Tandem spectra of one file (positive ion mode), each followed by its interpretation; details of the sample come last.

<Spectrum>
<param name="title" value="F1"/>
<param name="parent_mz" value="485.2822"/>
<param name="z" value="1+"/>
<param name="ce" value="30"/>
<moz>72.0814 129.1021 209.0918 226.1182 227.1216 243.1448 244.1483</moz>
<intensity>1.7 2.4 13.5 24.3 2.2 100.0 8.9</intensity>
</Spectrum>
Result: No confident match or formula. Retention 935 s.

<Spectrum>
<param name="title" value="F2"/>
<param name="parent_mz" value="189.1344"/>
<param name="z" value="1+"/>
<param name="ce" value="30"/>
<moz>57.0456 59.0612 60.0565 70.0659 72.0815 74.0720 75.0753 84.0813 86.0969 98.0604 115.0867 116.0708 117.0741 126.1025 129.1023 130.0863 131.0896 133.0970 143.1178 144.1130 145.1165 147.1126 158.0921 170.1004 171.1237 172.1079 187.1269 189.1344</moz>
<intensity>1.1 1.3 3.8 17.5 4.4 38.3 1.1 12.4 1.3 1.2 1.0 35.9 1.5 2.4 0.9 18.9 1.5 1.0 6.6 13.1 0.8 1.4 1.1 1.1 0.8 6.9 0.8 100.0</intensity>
<annotation>"C2H5N2+ (loss of C5H12N2O2)" "" "" "C4H8N+ (loss of C3H9N3O2)" "C4H10N+ (loss of C3H7N3O2)" "" "" "" "" "" "C5H11N2O+ (loss of C2H6N2O)" "C5H10NO2+ (loss of C2H7N3)" "" "C6H12N3+ (loss of CH5NO2)" "" "" "" "C5H13N2O2+ (loss of C2H4N2)" "" "C6H14N3O+ (loss of CH3NO)" "" "" "C6H12N3O2+ (loss of CH5N)" "" "C7H15N4O+ (loss of H2O)" "C7H14N3O2+ (loss of NH3)" "" "precursor"</annotation>
</Spectrum>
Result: [M+H]+ of C7H16N4O2. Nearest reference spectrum Targinine, N=C(NC)NCCCC(N)C(=O)O; the fit is partial, so an isomer is as likely. Belongs to Organic acids and derivatives > Carboxylic acids and derivatives. Retention 936 s.

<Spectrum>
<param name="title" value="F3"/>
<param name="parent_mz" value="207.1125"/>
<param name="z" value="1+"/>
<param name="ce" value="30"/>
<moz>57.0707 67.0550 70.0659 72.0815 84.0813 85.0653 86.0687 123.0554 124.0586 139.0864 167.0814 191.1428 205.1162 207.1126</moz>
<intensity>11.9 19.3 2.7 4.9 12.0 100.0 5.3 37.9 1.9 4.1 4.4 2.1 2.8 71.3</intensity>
<annotation>"C4H9+ (loss of C7H6N2O2)" "C5H7+ (loss of C6H8N2O2)" "" "C4H10N+ (loss of C7H5NO2)" "C5H10N+ (loss of C6H5NO2)" "C5H9O+ (loss of C6H6N2O)" "" "C6H7N2O+ (loss of C5H8O)" "" "C7H11N2O+ (loss of C4H4O)" "C8H11N2O2+ (loss of C3H4)" "" "" "precursor"</annotation>
</Spectrum>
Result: Ion formula C11H15N2O2+; adduct and structure open. Retention 936 s.

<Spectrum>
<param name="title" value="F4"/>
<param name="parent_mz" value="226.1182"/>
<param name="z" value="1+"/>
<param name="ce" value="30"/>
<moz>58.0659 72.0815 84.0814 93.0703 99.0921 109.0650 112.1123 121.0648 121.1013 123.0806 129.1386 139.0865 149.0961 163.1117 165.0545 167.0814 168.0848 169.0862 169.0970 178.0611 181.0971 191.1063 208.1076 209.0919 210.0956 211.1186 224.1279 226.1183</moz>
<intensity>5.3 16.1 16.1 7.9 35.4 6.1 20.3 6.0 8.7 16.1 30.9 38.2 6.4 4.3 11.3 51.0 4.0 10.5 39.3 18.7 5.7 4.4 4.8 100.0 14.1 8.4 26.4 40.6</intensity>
<annotation>"C3H8N+ (loss of C7H8N2O3)" "C4H10N+ (loss of C6H6N2O3)" "C5H10N+ (loss of C5H6N2O3)" "C7H9+ (loss of C3H7N3O3)" "C5H11N2+ (loss of C5H5NO3)" "C7H9O+ (loss of C3H7N3O2)" "C7H14N+ (loss of C3H2N2O3)" "C8H9O+ (loss of C2H7N3O2)" "C9H13+ (loss of CH3N3O3)" "C8H11O+ (loss of C2H5N3O2)" "" "C7H11N2O+ (loss of C3H5NO2)" "" "" "C9H9O3+ (loss of CH7N3)" "C8H11N2O2+ (loss of C2H5NO)" "" "" "C8H13N2O2+ (loss of C2H3NO)" "C8H8N3O2+ (loss of C2H8O)" "C9H13N2O2+ (loss of CH3NO)" "" "C10H14N3O2+ (loss of H2O)" "C10H13N2O3+ (loss of NH3)" "" "" "" "precursor"</annotation>
</Spectrum>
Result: Best ion formula, uncertain: C10H16N3O3+. Retention 944 s.

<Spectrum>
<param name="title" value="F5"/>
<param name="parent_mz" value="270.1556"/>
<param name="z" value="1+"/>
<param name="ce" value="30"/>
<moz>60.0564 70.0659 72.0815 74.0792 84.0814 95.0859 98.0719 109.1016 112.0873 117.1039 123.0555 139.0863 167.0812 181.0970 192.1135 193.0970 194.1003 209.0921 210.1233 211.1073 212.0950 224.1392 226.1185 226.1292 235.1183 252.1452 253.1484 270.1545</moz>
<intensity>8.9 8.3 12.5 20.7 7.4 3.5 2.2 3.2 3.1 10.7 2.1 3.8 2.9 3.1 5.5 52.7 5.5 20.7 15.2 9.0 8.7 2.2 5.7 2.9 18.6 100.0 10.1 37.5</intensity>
<annotation>"" "C4H8N+" "C4H10N+ (loss of C7H10N4O3)" "" "C5H10N+ (loss of C6H10N4O3)" "" "" "" "" "" "" "" "" "" "C10H14N3O+ (loss of CH6N2O2)" "C10H13N2O2+ (loss of CH7N3O)" "" "C10H13N2O3+ (loss of CH7N3)" "C10H16N3O2+ (loss of CH4N2O)" "C10H15N2O3+ (loss of CH5N3)" "" "" "C10H16N3O3+ (loss of CH4N2)" "" "C11H15N4O2+ (loss of H2O + NH3)" "C11H18N5O2+ (loss of H2O)" "" "precursor"</annotation>
</Spectrum>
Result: Best ion formula, uncertain: C11H20N5O3+. Retention 945 s.
Structure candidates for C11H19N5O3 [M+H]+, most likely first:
- N=C(N)NCCCC1NC(=O)C2(O)CCCN2C1=O (in silico): 12%
- other: 88%

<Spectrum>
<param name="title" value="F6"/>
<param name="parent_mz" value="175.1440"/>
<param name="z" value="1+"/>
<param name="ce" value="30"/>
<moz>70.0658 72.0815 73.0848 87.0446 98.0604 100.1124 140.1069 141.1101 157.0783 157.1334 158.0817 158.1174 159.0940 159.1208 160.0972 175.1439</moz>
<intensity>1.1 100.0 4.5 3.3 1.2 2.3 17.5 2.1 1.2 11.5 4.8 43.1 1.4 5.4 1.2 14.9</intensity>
<annotation>"" "C4H10N+ (loss of C4H9NO2)" "" "" "" "" "C8H14NO+ (loss of H2O + NH3)" "" "" "C8H17N2O+ (loss of H2O)" "" "C8H16NO2+ (loss of NH3)" "" "" "" "precursor"</annotation>
</Spectrum>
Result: Likely formula C8H18N2O2 ([M+H]+, ion C8H19N2O2+). Retention 946 s.
Structure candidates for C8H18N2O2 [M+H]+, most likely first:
- 4-(4-aminobutylamino)butanoic acid, NCCCCNCCCC(=O)O (in silico): 10%
- CC(O)CC(=O)NCCCCN (in silico): 3%
- other: 87%

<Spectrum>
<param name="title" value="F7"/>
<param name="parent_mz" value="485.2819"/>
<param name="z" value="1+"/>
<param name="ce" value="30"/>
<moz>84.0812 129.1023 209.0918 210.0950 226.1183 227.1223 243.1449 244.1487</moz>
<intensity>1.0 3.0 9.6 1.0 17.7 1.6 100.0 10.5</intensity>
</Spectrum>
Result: Not annotated. Retention 946 s.

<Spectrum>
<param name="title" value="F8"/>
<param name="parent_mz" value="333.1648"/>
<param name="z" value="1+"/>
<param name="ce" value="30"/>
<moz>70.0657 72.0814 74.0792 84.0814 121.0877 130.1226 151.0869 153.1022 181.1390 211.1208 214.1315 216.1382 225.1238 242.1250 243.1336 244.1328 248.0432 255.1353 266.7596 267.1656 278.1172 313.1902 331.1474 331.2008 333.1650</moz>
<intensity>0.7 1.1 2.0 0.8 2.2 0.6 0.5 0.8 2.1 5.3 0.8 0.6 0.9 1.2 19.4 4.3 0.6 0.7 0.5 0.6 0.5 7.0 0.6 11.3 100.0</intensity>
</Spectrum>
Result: Unassigned. Retention 948 s.

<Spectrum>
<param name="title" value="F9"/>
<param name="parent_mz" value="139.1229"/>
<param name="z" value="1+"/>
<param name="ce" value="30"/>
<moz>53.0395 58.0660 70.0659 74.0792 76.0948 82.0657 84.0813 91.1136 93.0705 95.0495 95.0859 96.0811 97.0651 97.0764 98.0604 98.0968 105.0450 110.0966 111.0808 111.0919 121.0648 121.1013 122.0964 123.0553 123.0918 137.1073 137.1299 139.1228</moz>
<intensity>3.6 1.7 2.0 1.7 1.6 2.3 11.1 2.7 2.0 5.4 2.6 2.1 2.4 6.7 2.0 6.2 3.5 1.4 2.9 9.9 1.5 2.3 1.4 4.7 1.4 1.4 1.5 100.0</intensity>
<annotation>"C4H5+ (loss of C4H10N2)" "C3H8N+ (loss of C5H7N)" "C4H8N+ (loss of C4H7N)" "" "" "C5H8N+ (loss of C3H7N)" "C5H10N+ (loss of C3H5N)" "" "C7H9+ (loss of CH6N2)" "" "C7H11+ (loss of CH4N2)" "C6H10N+ (loss of C2H5N)" "" "C5H9N2+ (loss of C3H6)" "" "C6H12N+ (loss of C2H3N)" "" "C7H12N+ (loss of CH3N)" "" "C6H11N2+ (loss of C2H4)" "" "" "C8H12N+ (loss of NH3)" "" "C7H11N2+ (loss of CH4)" "" "" "precursor"</annotation>
</Spectrum>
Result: Ion formula C8H15N2+; adduct and structure open. Retention 948 s.

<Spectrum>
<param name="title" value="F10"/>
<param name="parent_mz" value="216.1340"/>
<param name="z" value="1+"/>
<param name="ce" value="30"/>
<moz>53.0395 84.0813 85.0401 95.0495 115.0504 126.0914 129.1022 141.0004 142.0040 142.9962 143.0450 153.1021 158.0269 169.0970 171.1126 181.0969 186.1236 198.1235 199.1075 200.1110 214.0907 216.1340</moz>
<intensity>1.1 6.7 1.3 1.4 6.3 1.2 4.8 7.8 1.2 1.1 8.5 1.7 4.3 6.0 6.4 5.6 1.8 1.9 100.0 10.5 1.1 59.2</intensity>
<annotation>"" "C5H10N+ (loss of C4H8N2O3)" "" "" "C4H7N2O2+ (loss of C5H11NO)" "" "C6H13N2O+ (loss of C3H5NO2)" "" "" "" "C5H7N2O3+ (loss of C4H11N)" "" "" "C8H13N2O2+ (loss of CH5NO)" "C8H15N2O2+ (loss of CH3NO)" "C9H13N2O2+ (loss of H2O + NH3)" "" "" "C9H15N2O3+ (loss of NH3)" "" "" "precursor"</annotation>
</Spectrum>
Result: Ion formula C9H18N3O3+; adduct and structure open. Likely class: Carboxylic acids and derivatives. Retention 950 s.

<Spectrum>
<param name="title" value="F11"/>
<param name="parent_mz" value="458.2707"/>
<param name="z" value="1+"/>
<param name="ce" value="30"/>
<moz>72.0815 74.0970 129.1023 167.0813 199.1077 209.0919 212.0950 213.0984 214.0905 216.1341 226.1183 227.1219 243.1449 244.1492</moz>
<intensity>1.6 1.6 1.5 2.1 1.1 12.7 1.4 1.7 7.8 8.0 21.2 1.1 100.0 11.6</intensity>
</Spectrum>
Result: No confident match or formula. Retention 952 s.

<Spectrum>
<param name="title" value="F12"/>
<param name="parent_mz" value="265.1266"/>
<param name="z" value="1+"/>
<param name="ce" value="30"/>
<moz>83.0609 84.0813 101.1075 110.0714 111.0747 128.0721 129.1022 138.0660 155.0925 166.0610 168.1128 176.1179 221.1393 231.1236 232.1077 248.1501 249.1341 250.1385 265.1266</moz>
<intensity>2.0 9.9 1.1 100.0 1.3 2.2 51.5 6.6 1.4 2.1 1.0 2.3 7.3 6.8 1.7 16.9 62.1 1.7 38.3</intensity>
<annotation>"" "C5H10N+ (loss of C5H8N3NaO3)" "" "C5H8N3+ (loss of C5H10NNaO3)" "" "" "C6H13N2O+ (loss of C4H5N2NaO2)" "C6H8N3O+ (loss of C4H10NNaO2)" "" "" "" "" "" "" "" "" "" "" "precursor"</annotation>
</Spectrum>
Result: Ion formula C10H18N4NaO3+; adduct and structure open. Likely class: Carboxylic acids and derivatives. This ion alone may not settle the call. Retention 954 s.

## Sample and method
Species: Mus musculus gut microbiota
Mass spectrometer: Thermo Q Exactive Orbitrap
Study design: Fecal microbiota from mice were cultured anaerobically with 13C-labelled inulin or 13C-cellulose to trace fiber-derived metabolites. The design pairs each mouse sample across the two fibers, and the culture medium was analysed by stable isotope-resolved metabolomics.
Run details: method: HILIC positive mode; material: culture medium of fecal microbiota; treatment: 13C-inulin; time: 24 h; dose: 4 g/L
Title: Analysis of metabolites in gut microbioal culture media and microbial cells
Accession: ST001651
